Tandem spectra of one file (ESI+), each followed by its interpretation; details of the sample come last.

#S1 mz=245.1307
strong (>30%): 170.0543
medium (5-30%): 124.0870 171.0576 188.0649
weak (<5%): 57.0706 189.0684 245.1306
No annotation. Observed at 3.0 min.

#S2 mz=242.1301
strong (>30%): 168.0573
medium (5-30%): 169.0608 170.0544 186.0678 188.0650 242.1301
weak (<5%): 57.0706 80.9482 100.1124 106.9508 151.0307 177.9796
C13H20ClNO, seen as [M+H]+; assigned to threo-Dihydrobupropion, CC(NC(C)(C)C)C(O)c1cccc(Cl)c1. Class: Benzene and substituted derivatives. Observed at 3.2 min.
Assigned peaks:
  168.0573: C9H11ClN+ loss of C4H10O
  186.0678: C9H13ClNO+ (*NC(C)C(O)c1cccc(Cl)c1)
  242.1301: C13H21ClNO+ (precursor)
Possible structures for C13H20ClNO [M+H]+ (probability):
  threo-Dihydrobupropion, CC(NC(C)(C)C)C(O)c1cccc(Cl)c1 (0.94)
  none of these (0.06)

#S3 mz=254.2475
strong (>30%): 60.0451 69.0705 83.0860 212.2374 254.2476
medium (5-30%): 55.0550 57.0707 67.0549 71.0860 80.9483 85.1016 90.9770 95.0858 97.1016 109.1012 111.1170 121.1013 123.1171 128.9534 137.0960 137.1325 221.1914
The ion is C16H32NO+. Observed at 4.8 min.
Assigned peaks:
  55.0550: C4H7+
  57.0707: C4H9+
  60.0451: C2H6NO+
  67.0549: C5H7+
  69.0705: C5H9+
  71.0860: C5H11+
  83.0860: C6H11+
  85.1016: C6H13+
  95.0858: C7H11+
  97.1016: C7H13+
  109.1012: C8H13+
  111.1170: C8H15+
  121.1013: C9H13+
  123.1171: C9H15+
  137.0960: C9H13O+
  137.1325: C10H17+
  212.2374: C14H30N+ loss of C2H2O
  254.2476: C16H32NO+ (precursor)
Possible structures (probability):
  N-[(Z)-tetradec-9-enyl]acetamide, CCCCC=CCCCCCCCCNC(C)=O as [M+H]+ (0.12)
  N-(3-hydroxytetradecan-2-yl)acetamide, CCCCCCCCCCCC(O)C(C)NC(C)=O as [M+H-H2O]+ (0.07)
  none of these (0.81)

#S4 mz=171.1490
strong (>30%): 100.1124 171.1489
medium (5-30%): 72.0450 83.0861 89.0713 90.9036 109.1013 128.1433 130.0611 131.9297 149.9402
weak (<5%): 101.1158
C9H19N2O+; most likely C9H18N2O as [M+H]+. No structure assigned. Observed at 6.4 min.
Assigned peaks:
  72.0450: C3H6NO+ loss of C6H13N
  83.0861: C6H11+ loss of C3H8N2O
  89.0713: C3H9N2O+ loss of C6H10
  100.1124: C6H14N+ loss of C3H5NO
  109.1013: C8H13+ loss of CH6N2O
  128.1433: C8H18N+ loss of HNCO
  171.1489: C9H19N2O+ (precursor)
Possible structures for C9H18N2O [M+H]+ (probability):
  2-amino-N-cyclohexylpropanamide, CC(N)C(=O)NC1CCCCC1 (0.21)
  none of these (0.79)

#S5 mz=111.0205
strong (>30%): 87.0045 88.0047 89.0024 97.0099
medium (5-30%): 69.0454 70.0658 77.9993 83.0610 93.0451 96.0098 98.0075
Unassigned. Observed at 6.7 min.

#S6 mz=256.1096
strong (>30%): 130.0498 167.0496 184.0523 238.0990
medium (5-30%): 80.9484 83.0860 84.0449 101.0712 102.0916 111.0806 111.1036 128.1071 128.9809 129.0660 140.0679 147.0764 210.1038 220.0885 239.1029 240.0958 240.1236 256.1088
The ion is C13H19ClNO2+. Another ion of the same compound would help confirm this. Observed at 2.6 min.
Assigned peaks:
  83.0860: C6H11+
  84.0449: C4H6NO+
  102.0916: C5H12NO+
  111.0806: C7H11O+
  128.1071: C7H14NO+
  167.0496: C9H10ClN+•
  184.0523: C9H11ClNO+ loss of C4H8O
  210.1038: C12H17ClN+ loss of CH2O2
  220.0885: C13H15ClN+ loss of 2 H2O
  238.0990: C13H17ClNO+ loss of H2O
  256.1088: C13H19ClNO2+ (precursor)

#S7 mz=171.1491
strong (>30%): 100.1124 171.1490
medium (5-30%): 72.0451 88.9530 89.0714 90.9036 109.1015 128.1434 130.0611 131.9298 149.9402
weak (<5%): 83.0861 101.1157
C9H19N2O+; most likely C9H18N2O as [M+H]+. No structure assigned. Observed at 5.9 min.
Assigned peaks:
  72.0451: C3H6NO+ loss of C6H13N
  83.0861: C6H11+ loss of C3H8N2O
  89.0714: C3H9N2O+ loss of C6H10
  100.1124: C6H14N+ loss of C3H5NO
  109.1015: C8H13+ loss of CH6N2O
  128.1434: C8H18N+ loss of HNCO
  171.1490: C9H19N2O+ (precursor)
Possible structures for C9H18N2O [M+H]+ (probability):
  2-amino-N-cyclohexylpropanamide, CC(N)C(=O)NC1CCCCC1 (0.21)
  none of these (0.79)

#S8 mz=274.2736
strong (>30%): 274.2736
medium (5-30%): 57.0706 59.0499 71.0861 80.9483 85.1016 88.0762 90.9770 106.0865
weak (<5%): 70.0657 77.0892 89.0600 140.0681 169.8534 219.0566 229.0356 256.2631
The ion is C16H36NO2+. Observed at 6.1 min.
Assigned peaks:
  57.0706: C4H9+
  59.0499: C3H7O+
  70.0657: C4H8N+
  71.0861: C5H11+
  85.1016: C6H13+
  88.0762: C4H10NO+
  106.0865: C4H12NO2+
  256.2631: C16H34NO+ loss of H2O
  274.2736: C16H36NO2+ (precursor)
Possible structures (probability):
  Lauryldiethanolamine, CCCCCCCCCCCCN(CCO)CCO as [M+H]+ (0.36)
  Palmitic acid, CCCCCCCCCCCCCCCC(=O)O as [M+NH4]+ (0.07)
  none of these (0.57)

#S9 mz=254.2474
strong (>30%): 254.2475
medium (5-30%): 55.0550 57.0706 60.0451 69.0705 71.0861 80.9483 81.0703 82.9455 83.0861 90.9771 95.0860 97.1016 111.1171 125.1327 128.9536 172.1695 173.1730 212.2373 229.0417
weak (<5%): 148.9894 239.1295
The ion is C16H32NO+. Observed at 5.8 min.
Assigned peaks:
  55.0550: C4H7+
  57.0706: C4H9+
  60.0451: C2H6NO+
  69.0705: C5H9+
  71.0861: C5H11+
  81.0703: C6H9+
  83.0861: C6H11+
  95.0860: C7H11+
  97.1016: C7H13+
  111.1171: C8H15+
  125.1327: C9H17+
  172.1695: C10H22NO+ loss of C6H10
  212.2373: C14H30N+ loss of C2H2O
  254.2475: C16H32NO+ (precursor)
Possible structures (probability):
  N-[(Z)-tetradec-9-enyl]acetamide, CCCCC=CCCCCCCCCNC(C)=O as [M+H]+ (0.12)
  N-(3-hydroxytetradecan-2-yl)acetamide, CCCCCCCCCCCC(O)C(C)NC(C)=O as [M+H-H2O]+ (0.07)
  none of these (0.81)

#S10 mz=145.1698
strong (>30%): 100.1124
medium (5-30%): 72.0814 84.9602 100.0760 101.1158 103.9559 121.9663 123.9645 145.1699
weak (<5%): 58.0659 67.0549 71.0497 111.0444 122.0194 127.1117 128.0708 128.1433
C8H21N2+; most likely C8H20N2 as [M+H]+. No structure assigned. Class: Organonitrogen compounds. Observed at 2.7 min.
Assigned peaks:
  72.0814: C4H10N+ loss of C4H11N
  100.1124: C6H14N+ loss of C2H7N
  145.1699: C8H21N2+ (precursor)
Possible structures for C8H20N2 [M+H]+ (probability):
  N,N'-diethylbutane-1,4-diamine, CCNCCCCNCC (0.27)
  none of these (0.73)

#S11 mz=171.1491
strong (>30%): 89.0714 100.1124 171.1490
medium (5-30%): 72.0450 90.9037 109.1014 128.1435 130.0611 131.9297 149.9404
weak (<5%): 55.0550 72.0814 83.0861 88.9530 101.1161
C9H19N2O+; most likely C9H18N2O as [M+H]+. No structure assigned. Observed at 6.2 min.
Assigned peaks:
  72.0450: C3H6NO+ loss of C6H13N
  72.0814: C4H10N+ loss of C5H9NO
  89.0714: C3H9N2O+ loss of C6H10
  100.1124: C6H14N+ loss of C3H5NO
  109.1014: C8H13+ loss of CH6N2O
  128.1435: C8H18N+ loss of HNCO
  171.1490: C9H19N2O+ (precursor)
Possible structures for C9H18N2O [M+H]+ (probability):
  2-amino-N-cyclohexylpropanamide, CC(N)C(=O)NC1CCCCC1 (0.21)
  none of these (0.79)

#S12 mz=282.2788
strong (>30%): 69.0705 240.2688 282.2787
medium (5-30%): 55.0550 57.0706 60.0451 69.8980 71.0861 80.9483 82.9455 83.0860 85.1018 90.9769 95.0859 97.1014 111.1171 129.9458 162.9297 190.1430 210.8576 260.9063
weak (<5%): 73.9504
The ion is C18H36NO+. Observed at 4.9 min.
Assigned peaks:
  55.0550: C4H7+
  57.0706: C4H9+
  60.0451: C2H6NO+
  69.0705: C5H9+
  71.0861: C5H11+
  83.0860: C6H11+
  85.1018: C6H13+
  95.0859: C7H11+
  97.1014: C7H13+
  111.1171: C8H15+
  240.2688: C16H34N+ loss of C2H2O
  282.2787: C18H36NO+ (precursor)
Possible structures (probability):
  N-[(E)-hexadec-2-enyl]acetamide, CCCCCCCCCCCCCC=CCNC(C)=O as [M+H]+ (0.44)
  N-[(2S,3R)-3-hydroxyhexadecan-2-yl]acetamide, CCCCCCCCCCCCCC(O)C(C)NC(C)=O as [M+H-H2O]+ (0.08)
  none of these (0.48)

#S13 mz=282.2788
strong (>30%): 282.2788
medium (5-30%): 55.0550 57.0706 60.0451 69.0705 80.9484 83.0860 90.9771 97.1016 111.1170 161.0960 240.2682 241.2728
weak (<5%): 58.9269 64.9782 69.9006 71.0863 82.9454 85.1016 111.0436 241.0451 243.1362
The ion is C18H36NO+. Observed at 5.2 min.
Assigned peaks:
  55.0550: C4H7+
  57.0706: C4H9+
  60.0451: C2H6NO+
  69.0705: C5H9+
  71.0863: C5H11+
  83.0860: C6H11+
  85.1016: C6H13+
  97.1016: C7H13+
  111.1170: C8H15+
  240.2682: C16H34N+ loss of C2H2O
  282.2788: C18H36NO+ (precursor)
Possible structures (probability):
  N-[(E)-hexadec-2-enyl]acetamide, CCCCCCCCCCCCCC=CCNC(C)=O as [M+H]+ (0.44)
  N-[(2S,3R)-3-hydroxyhexadecan-2-yl]acetamide, CCCCCCCCCCCCCC(O)C(C)NC(C)=O as [M+H-H2O]+ (0.08)
  none of these (0.48)

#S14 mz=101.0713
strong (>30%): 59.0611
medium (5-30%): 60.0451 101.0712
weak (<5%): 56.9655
Not annotated. Observed at 5.4 min.

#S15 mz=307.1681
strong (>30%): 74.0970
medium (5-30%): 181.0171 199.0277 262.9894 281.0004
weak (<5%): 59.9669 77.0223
Unknown. Observed at 2.3 min.

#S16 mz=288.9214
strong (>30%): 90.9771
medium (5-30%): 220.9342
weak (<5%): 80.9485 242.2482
No annotation. Observed at 4.8 min.

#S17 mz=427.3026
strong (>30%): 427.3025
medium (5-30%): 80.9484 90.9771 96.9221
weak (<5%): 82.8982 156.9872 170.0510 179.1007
Not annotated. Observed at 6.2 min.

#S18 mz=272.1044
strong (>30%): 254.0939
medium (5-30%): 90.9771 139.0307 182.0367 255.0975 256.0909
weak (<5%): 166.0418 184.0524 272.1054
C13H19ClNO3+; most likely C13H18ClNO3 as [M+H]+. No structure assigned. Observed at 2.5 min.
Assigned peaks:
  139.0307: C8H8Cl+
  182.0367: C9H9ClNO+ loss of C4H10O2
  254.0939: C13H17ClNO2+ loss of H2O
  272.1054: C13H19ClNO3+ (precursor)
Possible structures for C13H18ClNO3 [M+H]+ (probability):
  CC(NC(C)(CO)CO)C(=O)c1cccc(Cl)c1 (in silico) (0.12)
  CC1NC(C)(CO)COC1(O)c1cccc(Cl)c1 (in silico) (0.04)
  2-(3-chlorophenyl)-4-hydroxy-3,5,5-trimethylmorpholin-2-ol, CC1N(O)C(C)(C)COC1(O)c1cccc(Cl)c1 (0.03)
  none of these (0.81)

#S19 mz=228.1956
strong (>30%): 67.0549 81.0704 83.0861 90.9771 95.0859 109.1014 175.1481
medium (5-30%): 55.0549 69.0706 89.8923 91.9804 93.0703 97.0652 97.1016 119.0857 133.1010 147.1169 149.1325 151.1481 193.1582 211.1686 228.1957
The ion is C13H26NO2+. Observed at 3.9 min.
Assigned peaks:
  55.0549: C4H7+
  67.0549: C5H7+
  69.0706: C5H9+
  81.0704: C6H9+
  83.0861: C6H11+
  93.0703: C7H9+
  95.0859: C7H11+
  97.0652: C6H9O+
  97.1016: C7H13+
  109.1014: C8H13+
  119.0857: C9H11+
  133.1010: C10H13+ loss of C3H13NO2
  147.1169: C11H15+ loss of C2H11NO2
  149.1325: C11H17+ loss of C2H9NO2
  151.1481: C11H19+ loss of C2H7NO2
  175.1481: C13H19+ loss of 2 H2O + NH3
  193.1582: C13H21O+ loss of H2O + NH3
  211.1686: C13H23O2+ loss of NH3
  228.1957: C13H26NO2+ (precursor)

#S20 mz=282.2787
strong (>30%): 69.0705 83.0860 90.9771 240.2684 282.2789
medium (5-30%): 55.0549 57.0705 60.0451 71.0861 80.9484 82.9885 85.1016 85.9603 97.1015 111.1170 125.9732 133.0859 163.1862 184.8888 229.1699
The ion is C18H36NO+. Observed at 6.5 min.
Assigned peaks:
  55.0549: C4H7+
  57.0705: C4H9+
  60.0451: C2H6NO+
  69.0705: C5H9+
  71.0861: C5H11+
  83.0860: C6H11+
  85.1016: C6H13+
  97.1015: C7H13+
  111.1170: C8H15+
  240.2684: C16H34N+ loss of C2H2O
  282.2789: C18H36NO+ (precursor)

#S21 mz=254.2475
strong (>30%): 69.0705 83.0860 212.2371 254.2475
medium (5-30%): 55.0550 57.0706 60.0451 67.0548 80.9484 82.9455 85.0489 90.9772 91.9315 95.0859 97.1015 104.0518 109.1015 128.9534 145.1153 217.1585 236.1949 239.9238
The ion is C16H32NO+. Observed at 5.0 min.
Assigned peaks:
  55.0550: C4H7+
  57.0706: C4H9+
  60.0451: C2H6NO+
  67.0548: C5H7+
  69.0705: C5H9+
  83.0860: C6H11+
  95.0859: C7H11+
  97.1015: C7H13+
  109.1015: C8H13+
  212.2371: C14H30N+ loss of C2H2O
  254.2475: C16H32NO+ (precursor)
Possible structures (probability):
  N-[(Z)-tetradec-9-enyl]acetamide, CCCCC=CCCCCCCCCNC(C)=O as [M+H]+ (0.12)
  N-(3-hydroxytetradecan-2-yl)acetamide, CCCCCCCCCCCC(O)C(C)NC(C)=O as [M+H-H2O]+ (0.07)
  none of these (0.81)

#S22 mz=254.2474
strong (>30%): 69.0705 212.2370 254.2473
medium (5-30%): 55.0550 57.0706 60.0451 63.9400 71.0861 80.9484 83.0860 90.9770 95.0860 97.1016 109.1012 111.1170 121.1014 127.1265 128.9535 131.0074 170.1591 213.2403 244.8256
The ion is C16H32NO+. Observed at 6.3 min.
Assigned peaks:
  55.0550: C4H7+
  57.0706: C4H9+
  60.0451: C2H6NO+
  69.0705: C5H9+
  71.0861: C5H11+
  83.0860: C6H11+
  95.0860: C7H11+
  97.1016: C7H13+
  109.1012: C8H13+
  111.1170: C8H15+
  121.1014: C9H13+
  212.2370: C14H30N+ loss of C2H2O
  254.2473: C16H32NO+ (precursor)
Possible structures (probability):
  N-[(Z)-tetradec-9-enyl]acetamide, CCCCC=CCCCCCCCCNC(C)=O as [M+H]+ (0.12)
  N-(3-hydroxytetradecan-2-yl)acetamide, CCCCCCCCCCCC(O)C(C)NC(C)=O as [M+H-H2O]+ (0.07)
  none of these (0.81)

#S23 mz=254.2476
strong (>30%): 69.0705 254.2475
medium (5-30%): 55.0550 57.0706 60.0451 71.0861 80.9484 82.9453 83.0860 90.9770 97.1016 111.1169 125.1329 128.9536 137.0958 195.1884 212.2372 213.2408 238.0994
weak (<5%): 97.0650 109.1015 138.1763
The ion is C16H32NO+. Observed at 4.4 min.
Assigned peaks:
  55.0550: C4H7+
  57.0706: C4H9+
  60.0451: C2H6NO+
  69.0705: C5H9+
  71.0861: C5H11+
  83.0860: C6H11+
  97.0650: C6H9O+
  97.1016: C7H13+
  109.1015: C8H13+
  111.1169: C8H15+
  125.1329: C9H17+
  137.0958: C9H13O+
  212.2372: C14H30N+ loss of C2H2O
  254.2475: C16H32NO+ (precursor)
Possible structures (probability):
  N-[(Z)-tetradec-9-enyl]acetamide, CCCCC=CCCCCCCCCNC(C)=O as [M+H]+ (0.12)
  N-(3-hydroxytetradecan-2-yl)acetamide, CCCCCCCCCCCC(O)C(C)NC(C)=O as [M+H-H2O]+ (0.07)
  none of these (0.81)

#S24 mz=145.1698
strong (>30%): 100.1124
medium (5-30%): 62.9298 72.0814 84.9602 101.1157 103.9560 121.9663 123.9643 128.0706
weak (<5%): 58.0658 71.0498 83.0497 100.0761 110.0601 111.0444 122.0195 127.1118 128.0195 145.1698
C8H21N2+; most likely C8H20N2 as [M+H]+. No structure assigned. Class: Organonitrogen compounds. Observed at 2.5 min.
Assigned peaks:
  58.0658: C3H8N+ loss of C5H13N
  72.0814: C4H10N+ loss of C4H11N
  100.1124: C6H14N+ loss of C2H7N
  145.1698: C8H21N2+ (precursor)
Possible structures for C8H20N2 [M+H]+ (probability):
  N,N'-diethylbutane-1,4-diamine, CCNCCCCNCC (0.27)
  none of these (0.73)

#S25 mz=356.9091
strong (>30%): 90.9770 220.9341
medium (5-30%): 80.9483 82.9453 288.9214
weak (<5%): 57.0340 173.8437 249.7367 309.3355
Unassigned. Observed at 4.0 min.

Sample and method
Organism or sample type: Homo sapiens
Mass spectrometer: Q Exactive
Material: blood plasma
Study: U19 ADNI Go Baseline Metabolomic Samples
